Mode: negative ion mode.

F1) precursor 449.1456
449.1466[14] = precursor
275.0924[71] = C15H15O5-
257.0820[13] = C15H13O4-
231.1027[32] = C14H15O3-
229.0869[8] = C14H13O3-
215.0713[17] = C13H11O3-
213.0923[14] = C14H13O2-
202.0637[18] = C12H10O3-•
201.0559[9] = C12H9O3-
191.0563[100] = C7H11O6-
187.0766[53] = C12H11O2-
173.0610[8] = C11H9O2-
173.0457[16] = C7H9O5-
172.0532[7]
93.0347[10] = C6H5O-
87.0088[8] = C3H3O3-
85.0296[9] = C4H5O2-
59.0139[7] = C2H3O2-
Result: Ion C22H25O10-, likely [M-H]- of C22H26O10; structure open. Class: Organooxygen compounds. Collision energy 27.5.

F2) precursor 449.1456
449.1454[9] = precursor
276.0959[9]
275.0925[79] = C15H15O5-
257.0818[15] = C15H13O4-
231.1026[42] = C14H15O3-
231.0662[54] = C13H11O4-
215.0712[7] = C13H11O3-
213.0923[14] = C14H13O2-
202.0636[12] = C12H10O3-•
201.0559[8] = C12H9O3-
191.0563[46] = C7H11O6-
188.0801[7]
187.0766[100] = C12H11O2-
173.0458[85] = C7H9O5-
172.0533[14] = C11H8O2-•
155.0354[7] = C7H7O4-
93.0347[31] = C6H5O-
85.0297[9] = C4H5O2-
Result: Ion C22H25O10-, likely [M-H]- of C22H26O10; structure open. Class: Organooxygen compounds. Collision energy 27.5.

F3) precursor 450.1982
314.0880[1]
288.0881[2]
191.0564[5] = C7H11O6-
173.0460[1]
152.0721[2]
152.0355[4] = C7H6NO3-
109.0297[1]
96.9603[3]
93.0347[1]
61.9883[100]
59.0138[6] = C2H3O2-
Result: Formula only (level 4): ion C19H32NO11-; adduct uncertain. Collision energy 27.5.

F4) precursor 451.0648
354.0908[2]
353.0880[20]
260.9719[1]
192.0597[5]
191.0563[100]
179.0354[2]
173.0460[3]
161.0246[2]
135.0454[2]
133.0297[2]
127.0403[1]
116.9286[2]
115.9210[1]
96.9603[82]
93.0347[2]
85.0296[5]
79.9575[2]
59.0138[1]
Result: No annotation. Collision energy 27.5.

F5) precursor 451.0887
451.0880[100] = precursor
407.0981[12] = C19H19O10-
391.1971[6]
349.1868[4]
315.0721[10] = C13H15O9-
297.0614[10] = C13H13O8-
191.0562[6] = C7H11O6-
153.0196[53] = C7H5O4-
152.0118[44] = C7H4O4-•
113.0247[4] = C5H5O3-
109.0298[42] = C6H5O2-
108.0219[32] = C6H4O2-•
101.0245[6] = C4H5O3-
89.0246[3] = C3H5O3-
85.0296[4] = C4H5O2-
71.0139[8] = C3H3O2-
61.9883[22]
59.0138[32] = C2H3O2-
Result: Composition C20H19O12-; not identified further. Collision energy 27.5.

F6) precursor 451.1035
451.1017[26] = precursor
341.0669[100] = C18H13O7-
299.0559[23] = C16H11O6-
277.1086[19]
191.0563[54]
190.0273[16] = C10H6O4-•
189.0197[38]
177.0196[43] = C9H5O4-
173.0458[99] = C7H9O5-
135.0455[18] = C8H7O2-
111.0454[14] = C6H7O2-
109.0297[38] = C6H5O2-
93.0347[92] = C6H5O-
87.0089[20] = C3H3O3-
67.0190[14] = C4H3O-
61.9883[55]
59.0138[26] = C2H3O2-
57.0345[15] = C3H5O-
Result: Composition C24H19O9-; not identified further. Collision energy 27.5.

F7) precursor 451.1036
451.1036[23] = precursor
342.0702[11]
341.0669[100] = C18H13O7-
299.0571[7] = C16H11O6-
281.0457[7] = C16H9O5-
231.0300[6] = C12H7O5-
219.0297[6] = C11H7O5-
217.0143[21]
216.0066[6]
191.0346[6] = C10H7O4-
190.0269[11] = C10H6O4-•
189.0196[36]
177.0196[26] = C9H5O4-
161.0247[8] = C9H5O3-
151.0404[6] = C8H7O3-
123.0454[9] = C7H7O2-
109.0297[25] = C6H5O2-
61.9884[11]
Result: Composition C24H19O9-; not identified further. Class: Flavonoids. Collision energy 27.5.

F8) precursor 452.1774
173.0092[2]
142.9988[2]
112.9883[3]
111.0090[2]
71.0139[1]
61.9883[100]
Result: The ion is best explained as C18H30NO12-. Collision energy 27.5.

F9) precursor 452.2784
452.2783[30] = precursor
256.2364[11]
255.2329[100] = C16H31O2-
214.0487[2]
196.0382[9] = C5H11NO5P-
152.9960[2]
140.0121[5] = C2H7NO4P-
78.9591[18] = O3P-
Result: lysophosphatidylethanolamine; LPE 16:0; C21H44NO7P; [M-H]-. Collision energy 27.5.

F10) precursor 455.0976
455.0971[29] = precursor
255.0886[6]
241.0733[4] = C12H9N4O2- (*n1c2nc(=O)[nH]c(=O)c-2nc2cc(C)c(C)cc21)
213.0171[11] = C5H10O7P- (*CC(O)C(O)C(O)COP(=O)(O)O)
212.0830[5] = C12H10N3O-
199.0014[12] = C4H8O7P- (*C(O)C(O)C(O)COP(=O)(O)O)
198.0674[1] = C11H8N3O-
177.0188[1]
138.9805[4] = C2H4O5P-
135.0456[1]
117.9289[1]
116.9288[17]
99.9260[1]
96.9698[100] = H2O4P- dihydrogen phosphate
88.9882[6]
78.9591[79] = O3P- metaphosphate
59.0138[1]
Result: Putatively flavin mononucleotide (C17H21N4O9P, [M-H]-): Cc1cc2nc3c(=O)[nH]c(=O)nc-3n(CC(O)C(O)C(O)COP(=O)(O)O)c2cc1C. Compound class: Nucleosides, nucleotides, and analogues > Flavin nucleotides. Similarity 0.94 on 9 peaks. Collision energy 27.5.

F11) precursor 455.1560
455.1560[68] = precursor
294.1069[10]
293.1031[100] = C15H17O6-
249.1128[14] = C14H17O4-
231.1028[17] = C14H15O3-
205.1235[22] = C13H17O2-
187.1131[42] = C13H15O-
171.0818[7] = C12H11O-
139.0768[23] = C8H11O2-
137.0611[22] = C8H9O2-
136.0533[14] = C8H8O2-•
122.0377[38] = C7H6O2-•
113.0245[9] = C5H5O3-
111.0453[7] = C6H7O2-
101.0245[10] = C4H5O3-
89.0246[21] = C3H5O3-
71.0138[19] = C3H3O2-
59.0138[38] = C2H3O2-
Result: Ion C21H27O11-, likely [M-H]- of C21H28O11; structure open. Class: Prenol lipids. Collision energy 27.5.

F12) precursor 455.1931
311.1501[20] = C16H23O6-
269.0824[13]
179.0352[4] = C9H7O4-
161.0459[6] = C6H9O5-
135.0454[9] = C8H7O2-
125.0247[24] = C6H5O3-
113.0246[6] = C5H5O3-
109.0296[5] = C6H5O2-
101.0246[31] = C4H5O3-
99.0454[80] = C5H7O2-
89.0246[7] = C3H5O3-
85.0297[7] = C4H5O2-
83.0139[4] = C4H3O2-
73.0295[5] = C3H5O2-
71.0139[20] = C3H3O2-
61.9884[7]
59.0138[83] = C2H3O2-
57.0345[100] = C3H5O-
Result: Ion C22H31O10-; neutral C22H32O10, RDBE 7; structure open. Collision energy 27.5.

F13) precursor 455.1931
311.1501[20] = C16H23O6-
269.0824[13]
179.0352[4] = C9H7O4-
161.0459[6] = C6H9O5-
135.0454[9] = C8H7O2-
125.0247[24] = C6H5O3-
113.0246[6] = C5H5O3-
109.0296[5] = C6H5O2-
101.0246[31] = C4H5O3-
99.0454[80] = C5H7O2-
89.0246[7] = C3H5O3-
85.0297[7] = C4H5O2-
83.0139[4] = C4H3O2-
73.0295[5] = C3H5O2-
71.0139[20] = C3H3O2-
61.9884[7]
59.0138[83] = C2H3O2-
57.0345[100] = C3H5O-
Result: Formula C22H32O10 ([M-H]-), rings plus double bonds: 7. No structure assigned. Collision energy 27.5.

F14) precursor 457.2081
457.2061[5] = precursor
179.0562[4] = C6H11O6-
161.0458[5] = C6H9O5-
143.0351[4] = C6H7O4-
125.0247[20] = C6H5O3-
123.0454[6] = C7H7O2-
119.0352[7] = C4H7O4-
113.0246[9] = C5H5O3-
101.0246[32] = C4H5O3-
100.0487[2]
99.0453[71] = C5H7O2-
89.0246[16] = C3H5O3-
85.0297[4]
83.0140[4]
73.0296[10] = C3H5O2-
71.0139[19] = C3H3O2-
59.0138[62] = C2H3O2-
57.0345[100] = C3H5O-
Result: Ion C22H33O10-, likely [M-H]- of C22H34O10; structure open. Collision energy 27.5.

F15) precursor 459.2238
459.2215[10] = precursor
315.1813[19] = C16H27O6-
237.0753[3]
191.0562[7] = C7H11O6-
173.0457[4]
161.0458[8] = C6H9O5-
137.0248[3]
125.0246[19] = C6H5O3-
113.0247[9] = C5H5O3-
101.0246[31] = C4H5O3-
99.0453[83] = C5H7O2-
89.0245[3]
85.0295[9] = C4H5O2-
83.0140[4] = C4H3O2-
73.0295[6] = C3H5O2-
71.0139[18] = C3H3O2-
59.0138[65] = C2H3O2-
57.0345[100] = C3H5O-
Result: Ion C22H35O10-, likely [M-H]- of C22H36O10; structure open. Class: Saccharolipids. Collision energy 27.5.
Structure candidates for C22H36O10 [M-H]-, most likely first: C=CC(C)(CCC=C(C)C)OC1OC(COC(=O)CC(C)(O)CC(=O)O)C(O)C(O)C1O 0.34 | CC1=CCC(C(C)(C)OC2OC(COC(=O)CC(C)(O)CC(=O)O)C(O)C(O)C2O)CC1 (in silico) 0.07 | something else 0.59

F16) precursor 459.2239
459.2227[8] = precursor
315.1815[8] = C16H27O6-
191.0563[18] = C7H11O6-
173.0459[9] = C7H9O5-
149.0975[38] = C10H13O-
125.0248[26] = C6H5O3-
123.0455[7] = C7H7O2-
113.0248[10] = C5H5O3-
101.0246[35] = C4H5O3-
99.0453[81] = C5H7O2-
93.0347[6] = C6H5O-
89.0245[11] = C3H5O3-
85.0296[8] = C4H5O2-
73.0296[11] = C3H5O2-
71.0139[25] = C3H3O2-
61.9883[37]
59.0138[78] = C2H3O2-
57.0345[100] = C3H5O-
Result: Composition C22H35O10-; not identified further. Class: Saccharolipids. Collision energy 27.5.

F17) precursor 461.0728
461.0724[100] = precursor
433.0772[4] = C20H17O11-
300.0238[6]
299.0197[62]
298.0121[22]
286.0435[4]
285.0405[35] = C15H9O6-
272.0281[5]
271.0243[48]
270.0169[58]
245.0091[27]
243.0289[7]
242.0214[21]
241.0143[54]
214.0272[10]
199.0403[4] = C12H7O3-
186.0323[5]
151.0040[5]
Result: Ion C21H17O12-, likely [M-H]- of C21H18O12; structure open. Collision energy 27.5.

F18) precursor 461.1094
461.1106[78] = precursor
300.0595[5]
299.0554[52] = C16H11O6-
299.0209[4]
298.0484[83] = C16H10O6-•
284.0312[25]
283.0250[100]
271.0242[3]
270.0167[4]
256.0353[7]
255.0300[59]
241.0146[3]
227.0353[15] = C13H7O4-
211.0400[3]
167.1080[3]
135.0456[4]
61.9883[13]
59.0138[4]
Result: Composition C22H21O11-; not identified further. Class: Flavonoids. Collision energy 27.5.

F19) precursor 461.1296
461.1297[91] = precursor
299.0208[5]
167.0353[7] = C8H7O4-
149.0246[10] = C8H5O3-
138.0560[5]
137.0246[26] = C7H5O3-
124.0488[4]
123.0454[100] = C7H7O2-
113.0246[5] = C5H5O3-
101.0247[7] = C4H5O3-
99.0090[7] = C4H3O3-
93.0347[9] = C6H5O-
89.0246[5] = C3H5O3-
85.0295[5] = C4H5O2-
81.0347[4] = C5H5O-
79.0554[5] = C6H7-
71.0139[11] = C3H3O2-
59.0137[10] = C2H3O2-
Result: Ion C19H25O13-, likely [M-H]- of C19H26O13; structure open. Collision energy 27.5.

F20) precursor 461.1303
461.1299[39] = precursor
329.0876[3] = C14H17O9-
299.1133[2]
191.0561[2]
168.0384[5]
167.0352[100] = C8H7O4-
153.0151[3]
152.0117[63] = C7H4O4-•
137.0246[2] = C7H5O3-
123.0454[15] = C7H7O2-
113.0247[1] = C5H5O3-
108.0219[26] = C6H4O2-•
101.0245[2] = C4H5O3-
99.0091[2] = C4H3O3-
89.0245[2] = C3H5O3-
85.0298[1]
71.0139[3] = C3H3O2-
59.0137[3] = C2H3O2-
Result: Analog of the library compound (COc1cc(C=CC(=O)O)ccc1OC1OC(CO)C(O)C(O)C1OC1OCC(O)(CO)C1O); mass difference -26.0157, -C2H2. That gives C19H26O13 ([M-H]-). Most simply C2H2 fewer, position undetermined. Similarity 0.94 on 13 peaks. Collision energy 27.5.

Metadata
Species named by the depositors: Houttuynia cordata
Instrument: Q Exactive
Dataset: Reference metabolome of Houttuynia cordata, several tissues, redundant spectra removed
